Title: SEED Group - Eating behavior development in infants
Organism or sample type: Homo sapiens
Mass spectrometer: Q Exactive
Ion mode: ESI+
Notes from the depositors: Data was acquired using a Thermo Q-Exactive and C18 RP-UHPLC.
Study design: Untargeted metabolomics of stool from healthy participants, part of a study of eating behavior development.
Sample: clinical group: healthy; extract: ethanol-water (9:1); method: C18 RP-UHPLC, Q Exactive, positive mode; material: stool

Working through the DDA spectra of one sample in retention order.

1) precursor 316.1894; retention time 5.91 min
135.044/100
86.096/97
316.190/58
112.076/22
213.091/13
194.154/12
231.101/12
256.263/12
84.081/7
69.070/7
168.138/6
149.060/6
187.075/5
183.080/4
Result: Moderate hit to piperettine, O=C(CCCCC=Cc1ccc2c(c1)OCO2)N1CCCCC1; C19H25NO3 as [M+H]+. The formula is firmer than the structure.
Fragment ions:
  84.081 = C5H10N+
  86.096 = C5H12N+
  112.076 = C6H10NO+
  135.044 = C8H7O2+
  187.075 = C12H11O2+
  194.154 = C12H20NO+
  213.091 = C14H13O2+
  231.101 = C14H15O3+ loss of C5H11N
  316.190 = C19H26NO3+ precursor

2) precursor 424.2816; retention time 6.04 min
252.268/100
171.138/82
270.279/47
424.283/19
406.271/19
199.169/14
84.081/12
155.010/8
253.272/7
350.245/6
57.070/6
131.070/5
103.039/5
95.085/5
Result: C20H43NO6P+; most likely C20H42NO6P as [M+H]+. No structure assigned. Likely class: Glycerophospholipids.
Fragment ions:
  57.070 = C4H9+
  84.081 = C5H10N+
  95.085 = C7H11+
  103.039 = C4H7O3+
  131.070 = C6H11O3+
  155.010 = C3H8O5P+
  171.138 = C10H19O2+
  199.169 = C12H23O2+
  252.268 = C17H34N+
  270.279 = C17H36NO+
  350.245 = C17H37NO4P+ loss of C3H6O2
  406.271 = C20H41NO5P+ loss of H2O
  424.283 = C20H43NO6P+ precursor

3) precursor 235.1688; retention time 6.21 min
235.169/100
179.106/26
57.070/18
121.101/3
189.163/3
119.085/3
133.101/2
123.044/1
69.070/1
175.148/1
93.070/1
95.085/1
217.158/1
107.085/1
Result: The ion is C15H23O2+.
Fragment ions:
  57.070 = C4H9+
  69.070 = C5H9+
  93.070 = C7H9+
  95.085 = C7H11+
  107.085 = C8H11+
  119.085 = C9H11+
  121.101 = C9H13+
  123.044 = C7H7O2+
  175.148 = C13H19+ loss of C2H4O2
  179.106 = C11H15O2+ loss of C4H8
  189.163 = C14H21+ loss of CH2O2
  217.158 = C15H21O+ loss of H2O
  235.169 = C15H23O2+ precursor

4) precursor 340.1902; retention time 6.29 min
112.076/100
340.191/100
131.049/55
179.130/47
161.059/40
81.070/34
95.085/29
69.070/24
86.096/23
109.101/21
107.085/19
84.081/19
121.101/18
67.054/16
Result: The ion is C21H26NO3+.
Fragment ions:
  67.054 = C5H7+
  69.070 = C5H9+
  81.070 = C6H9+
  84.081 = C5H10N+
  86.096 = C5H12N+
  95.085 = C7H11+
  107.085 = C8H11+
  109.101 = C8H13+
  112.076 = C6H10NO+
  121.101 = C9H13+
  131.049 = C9H7O+
  161.059 = C10H9O2+
  179.130 = C11H17NO+•
  340.191 = C21H26NO3+ precursor

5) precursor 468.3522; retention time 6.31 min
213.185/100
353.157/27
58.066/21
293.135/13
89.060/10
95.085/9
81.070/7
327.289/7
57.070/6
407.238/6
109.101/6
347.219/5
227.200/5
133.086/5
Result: The ion is C23H50NO8+.
Fragment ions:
  57.070 = C4H9+
  81.070 = C6H9+
  89.060 = C4H9O2+
  95.085 = C7H11+
  109.101 = C8H13+
  213.185 = C13H25O2+
  227.200 = C14H27O2+
  327.289 = C20H39O3+
